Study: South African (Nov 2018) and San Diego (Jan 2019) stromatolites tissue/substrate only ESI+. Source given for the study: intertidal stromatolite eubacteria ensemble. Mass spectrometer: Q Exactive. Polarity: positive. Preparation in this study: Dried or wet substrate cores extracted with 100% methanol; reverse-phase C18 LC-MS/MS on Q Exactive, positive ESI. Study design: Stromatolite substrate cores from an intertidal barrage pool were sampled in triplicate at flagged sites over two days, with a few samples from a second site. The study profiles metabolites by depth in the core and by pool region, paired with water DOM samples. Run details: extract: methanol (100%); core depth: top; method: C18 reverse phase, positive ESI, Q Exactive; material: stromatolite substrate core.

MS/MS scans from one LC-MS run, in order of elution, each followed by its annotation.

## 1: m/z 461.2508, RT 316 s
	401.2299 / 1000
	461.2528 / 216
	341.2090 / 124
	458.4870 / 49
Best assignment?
The ion is C24H38NaO7+. (p = 0.92).
Peak assignments: 461.2528 precursor | 401.2299 C22H34NaO5+ | 341.2090 C20H30NaO3+
Chance of each structure for C24H38O7 [M+Na]+: klysimplexin E, C=C1CC2OC(C3C(C(C)C)C(O)CC(C)(OC(C)=O)C23)C(C)(OC(C)=O)CCC1O 26% | something else 74%

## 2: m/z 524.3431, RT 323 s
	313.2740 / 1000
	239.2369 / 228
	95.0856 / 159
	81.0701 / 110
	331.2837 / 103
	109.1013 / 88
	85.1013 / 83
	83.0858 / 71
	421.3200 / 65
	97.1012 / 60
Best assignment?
Ion C25H50NO10+, likely [M+NH4]+ of C25H46O10; structure open. Class: Fatty Acyls. (p = 0.97).
Peak assignments: 331.2837 C19H39O4+ | 313.2740 C19H37O3+ | 239.2369 C16H31O+ | 109.1013 C8H13+ | 97.1012 C7H13+ | 95.0856 C7H11+ | 85.1013 C6H13+ | 83.0858 C6H11+ | 81.0701 C6H9+
Chance of each structure for C25H46O10 [M+NH4]+: CCCCCCCCCCCCCCCC(=O)OCC(O)COC1OC(C(=O)O)C(O)C(O)C1O (in silico) 15% | CCCCCCCCCCCCCCCC(=O)OCC(CO)OC1OC(C(=O)O)C(O)C(O)C1O (in silico) 5% | something else 80%

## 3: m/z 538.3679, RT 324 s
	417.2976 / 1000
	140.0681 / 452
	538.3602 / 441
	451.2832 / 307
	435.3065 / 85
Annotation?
No annotation.

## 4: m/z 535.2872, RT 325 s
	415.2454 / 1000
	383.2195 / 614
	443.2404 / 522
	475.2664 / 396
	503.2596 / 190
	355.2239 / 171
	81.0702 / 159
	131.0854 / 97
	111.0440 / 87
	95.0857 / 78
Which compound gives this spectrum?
Ion C27H44NaO9+, likely [M+Na]+ of C27H44O9; structure open. (p = 0.94).
Peak assignments: 503.2596 C26H40NaO8+ | 475.2664 C25H40NaO7+ | 443.2404 C24H36NaO6+ | 415.2454 C23H36NaO5+ | 383.2195 C22H32NaO4+ | 355.2239 C21H32NaO3+ | 131.0854 C10H11+ | 111.0440 C6H7O2+ | 95.0857 C7H11+ | 81.0702 C6H9+
Chance of each structure for C27H44O9 [M+Na]+: COC1CCC(C)(OC(C)=O)C2OC(CC1(C)O)C1C2C(C(C)C)CC(OC(C)=O)C1(C)OC(C)=O 37% | something else 63%

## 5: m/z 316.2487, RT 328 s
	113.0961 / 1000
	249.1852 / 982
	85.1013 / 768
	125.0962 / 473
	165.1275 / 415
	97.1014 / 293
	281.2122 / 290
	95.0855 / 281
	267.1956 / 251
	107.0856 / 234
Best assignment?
Ion C17H34NO4+, likely [M+NH4]+ of C17H30O4; structure open. (p = 0.95).
Peak assignments: 281.2122 C17H29O3+ | 267.1956 C16H27O3+ | 249.1852 C16H25O2+ | 165.1275 C11H17O+ | 125.0962 C8H13O+ | 113.0961 C7H13O+ | 107.0856 C8H11+ | 97.1014 C7H13+ | 95.0855 C7H11+ | 85.1013 C6H13+

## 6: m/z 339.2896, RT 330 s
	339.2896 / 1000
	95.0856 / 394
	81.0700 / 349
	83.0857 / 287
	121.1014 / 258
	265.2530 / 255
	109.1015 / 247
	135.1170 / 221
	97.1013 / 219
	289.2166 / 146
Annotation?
The ion is C21H39O3+. Class: Glycerolipids. (p = 1.00).
Peak assignments: 339.2896 precursor | 265.2530 C18H33O+ | 135.1170 C10H15+ | 121.1014 C9H13+ | 109.1015 C8H13+ | 97.1013 C7H13+ | 95.0856 C7H11+ | 83.0857 C6H11+ | 81.0700 C6H9+

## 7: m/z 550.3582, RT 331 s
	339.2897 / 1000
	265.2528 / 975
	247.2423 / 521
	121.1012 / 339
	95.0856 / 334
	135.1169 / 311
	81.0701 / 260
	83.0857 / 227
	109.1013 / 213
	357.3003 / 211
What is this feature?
Ion C27H52NO10+, likely [M+NH4]+ of C27H48O10; structure open. (p = 0.99).
Peak assignments: 357.3003 C21H41O4+ | 339.2897 C21H39O3+ | 265.2528 C18H33O+ | 247.2423 C18H31+ | 135.1169 C10H15+ | 121.1012 C9H13+ | 109.1013 C8H13+ | 95.0856 C7H11+ | 83.0857 C6H11+ | 81.0701 C6H9+
Chance of each structure for C27H48O10 [M+NH4]+: CCCCCCCCC=CCCCCCCCC(=O)OCC(O)COC1OC(C(=O)O)C(O)C(O)C1O (in silico) 6% | CCCCCCCCC=CCCCCCCCC(=O)OCC(CO)OC1OC(C(=O)O)C(O)C(O)C1O (in silico) 6% | something else 88%

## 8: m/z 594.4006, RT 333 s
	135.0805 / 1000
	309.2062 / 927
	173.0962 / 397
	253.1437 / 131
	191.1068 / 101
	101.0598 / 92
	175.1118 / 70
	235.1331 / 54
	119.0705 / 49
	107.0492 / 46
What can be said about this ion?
Ion C33H56NO8+, likely [M+NH4]+ of C33H52O8; structure open. Class: Benzene and substituted derivatives. (p = 0.99).
Peak assignments: 309.2062 C18H29O4+ | 253.1437 C14H21O4+ | 235.1331 C14H19O3+ | 191.1068 C12H15O2+ | 175.1118 C12H15O+ | 173.0962 C12H13O+ | 135.0805 C9H11O+ | 119.0705 C5H11O3+ | 107.0492 C7H7O+ | 101.0598 C5H9O2+
Chance of each structure for C33H52O8 [M+NH4]+: CCCCOCCOCC(O)COc1ccc(C(C)(C)c2ccc(OCC(O)COCCOCCCC)cc2)cc1 (in silico) 21% | something else 79%

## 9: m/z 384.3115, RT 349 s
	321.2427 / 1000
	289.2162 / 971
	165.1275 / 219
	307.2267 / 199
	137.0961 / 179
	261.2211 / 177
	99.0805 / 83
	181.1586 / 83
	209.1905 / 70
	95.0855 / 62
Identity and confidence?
Ion C22H42NO4+, likely [M+NH4]+ of C22H38O4; structure open. (p = 0.95).
Peak assignments: 321.2427 C20H33O3+ | 307.2267 C19H31O3+ | 289.2162 C19H29O2+ | 209.1905 C14H25O+ | 181.1586 C12H21O+ | 165.1275 C11H17O+ | 137.0961 C9H13O+ | 99.0805 C6H11O+ | 95.0855 C7H11+

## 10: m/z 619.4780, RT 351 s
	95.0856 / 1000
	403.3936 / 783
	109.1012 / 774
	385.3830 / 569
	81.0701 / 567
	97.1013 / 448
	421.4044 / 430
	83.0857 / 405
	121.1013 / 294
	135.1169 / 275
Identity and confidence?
Ion C34H67O9+, likely [M+H]+ of C34H66O9; structure open. (p = 0.94).
Peak assignments: 421.4044 C28H53O2+ | 135.1169 C10H15+ | 121.1013 C9H13+ | 109.1012 C8H13+ | 97.1013 C7H13+ | 95.0856 C7H11+ | 83.0857 C6H11+ | 81.0701 C6H9+

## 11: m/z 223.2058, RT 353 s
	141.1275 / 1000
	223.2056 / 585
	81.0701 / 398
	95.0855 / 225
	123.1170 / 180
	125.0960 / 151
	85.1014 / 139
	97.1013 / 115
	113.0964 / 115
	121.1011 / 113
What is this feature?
The ion is C15H27O+. (p = 1.00).
Peak assignments: 223.2056 precursor | 141.1275 C9H17O+ | 125.0960 C8H13O+ | 123.1170 C9H15+ | 121.1011 C9H13+ | 113.0964 C7H13O+ | 97.1013 C7H13+ | 95.0855 C7H11+ | 85.1014 C6H13+ | 81.0701 C6H9+

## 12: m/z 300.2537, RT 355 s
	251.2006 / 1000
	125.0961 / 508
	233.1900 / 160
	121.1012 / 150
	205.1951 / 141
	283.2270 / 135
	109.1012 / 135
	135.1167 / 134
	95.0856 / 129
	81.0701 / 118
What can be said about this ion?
The ion is C17H34NO3+. (p = 1.00).
Peak assignments: 283.2270 C17H31O3+ | 251.2006 C16H27O2+ | 233.1900 C16H25O+ | 205.1951 C15H25+ | 135.1167 C10H15+ | 125.0961 C8H13O+ | 121.1012 C9H13+ | 109.1012 C8H13+ | 95.0856 C7H11+ | 81.0701 C6H9+

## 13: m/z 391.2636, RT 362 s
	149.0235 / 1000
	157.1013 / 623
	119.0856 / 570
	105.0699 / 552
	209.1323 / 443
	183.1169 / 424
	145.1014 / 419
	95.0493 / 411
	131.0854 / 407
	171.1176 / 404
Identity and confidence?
Formula only (level 4): ion C24H36FO3+; adduct uncertain.
Peak assignments: 209.1323 C16H17+ | 183.1169 C14H15+ | 157.1013 C12H13+ | 149.0235 C8H5O3+ | 131.0854 C10H11+ | 119.0856 C9H11+ | 105.0699 C8H9+ | 95.0493 C6H7O+

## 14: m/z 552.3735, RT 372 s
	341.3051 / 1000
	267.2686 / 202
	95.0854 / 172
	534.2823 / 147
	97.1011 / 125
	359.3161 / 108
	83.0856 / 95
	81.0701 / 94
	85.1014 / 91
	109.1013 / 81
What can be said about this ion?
Ion C27H54NO10+, likely [M+NH4]+ of C27H50O10; structure open. Class: Fatty Acyls. (p = 0.99).
Peak assignments: 359.3161 C21H43O4+ | 341.3051 C21H41O3+ | 267.2686 C18H35O+ | 109.1013 C8H13+ | 97.1011 C7H13+ | 95.0854 C7H11+ | 85.1014 C6H13+ | 83.0856 C6H11+ | 81.0701 C6H9+
Chance of each structure for C27H50O10 [M+NH4]+: CCCCCCCCCCCCCCCCCC(=O)OCC(O)COC1OC(C(=O)O)C(O)C(O)C1O (in silico) 15% | CCCCCCCCCCCCCCCCCC(=O)OCC(CO)OC1OC(C(=O)O)C(O)C(O)C1O 9% | something else 76%

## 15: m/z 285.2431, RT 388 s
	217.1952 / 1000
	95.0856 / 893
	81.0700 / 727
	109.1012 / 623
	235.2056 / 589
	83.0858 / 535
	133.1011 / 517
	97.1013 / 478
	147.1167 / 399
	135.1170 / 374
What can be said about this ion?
The ion is C17H33O3+. (p = 1.00).
Peak assignments: 235.2056 C16H27O+ | 217.1952 C16H25+ | 147.1167 C11H15+ | 135.1170 C10H15+ | 133.1011 C10H13+ | 109.1012 C8H13+ | 97.1013 C7H13+ | 95.0856 C7H11+ | 83.0858 C6H11+ | 81.0700 C6H9+

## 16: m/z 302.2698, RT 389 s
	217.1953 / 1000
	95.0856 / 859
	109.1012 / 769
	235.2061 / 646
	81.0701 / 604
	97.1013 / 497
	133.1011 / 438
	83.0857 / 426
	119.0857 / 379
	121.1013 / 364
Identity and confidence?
The ion is C17H36NO3+. (p = 1.00).
Peak assignments: 235.2061 C16H27O+ | 217.1953 C16H25+ | 133.1011 C10H13+ | 121.1013 C9H13+ | 119.0857 C9H11+ | 109.1012 C8H13+ | 97.1013 C7H13+ | 95.0856 C7H11+ | 83.0857 C6H11+ | 81.0701 C6H9+

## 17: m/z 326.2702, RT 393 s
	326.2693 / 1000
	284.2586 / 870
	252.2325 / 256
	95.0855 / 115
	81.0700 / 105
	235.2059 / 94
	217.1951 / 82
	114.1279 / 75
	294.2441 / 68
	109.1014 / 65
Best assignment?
The ion is C19H36NO3+. (p = 0.98).
Peak assignments: 326.2693 precursor | 294.2441 C18H32NO2+ | 284.2586 C17H34NO2+ | 252.2325 C16H30NO+ | 235.2059 C16H27O+ | 217.1951 C16H25+ | 114.1279 C7H16N+ | 109.1014 C8H13+ | 95.0855 C7H11+ | 81.0700 C6H9+

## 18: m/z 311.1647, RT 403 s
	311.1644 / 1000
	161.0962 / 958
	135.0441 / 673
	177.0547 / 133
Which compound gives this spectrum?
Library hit: Avobenzone; C20H22O3; [M+H]+; COc1ccc(C(=O)CC(=O)c2ccc(C(C)(C)C)cc2)cc1.
Peak assignments: 311.1644 precursor | 177.0547 C10H9O3+ (*C(=O)CC(=O)c1ccc(OC)cc1) | 161.0962 C11H13O+ (*C(=O)c1ccc(C(C)(C)C)cc1) | 135.0441 C8H7O2+ methylenedioxybenzyl or methoxybenzoyl

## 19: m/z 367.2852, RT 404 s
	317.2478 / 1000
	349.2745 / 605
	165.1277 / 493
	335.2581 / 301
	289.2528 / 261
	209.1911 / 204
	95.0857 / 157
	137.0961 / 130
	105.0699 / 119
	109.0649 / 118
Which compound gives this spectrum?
The ion is C22H39O4+. (p = 0.99).
Peak assignments: 349.2745 C22H37O3+ | 335.2581 C21H35O3+ | 317.2478 C21H33O2+ | 289.2528 C20H33O+ | 209.1911 C14H25O+ | 165.1277 C11H17O+ | 137.0961 C9H13O+ | 109.0649 C7H9O+ | 105.0699 C8H9+ | 95.0857 C7H11+

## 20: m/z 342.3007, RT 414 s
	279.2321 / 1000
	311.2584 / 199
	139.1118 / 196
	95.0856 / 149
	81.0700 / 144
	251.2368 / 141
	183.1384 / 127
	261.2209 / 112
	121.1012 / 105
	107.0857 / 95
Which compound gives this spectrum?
The ion is C20H40NO3+. (p = 0.97).
Peak assignments: 311.2584 C19H35O3+ | 279.2321 C18H31O2+ | 261.2209 C18H29O+ | 251.2368 C17H31O+ | 183.1384 C11H19O2+ | 139.1118 C9H15O+ | 121.1012 C9H13+ | 107.0857 C8H11+ | 95.0856 C7H11+ | 81.0700 C6H9+
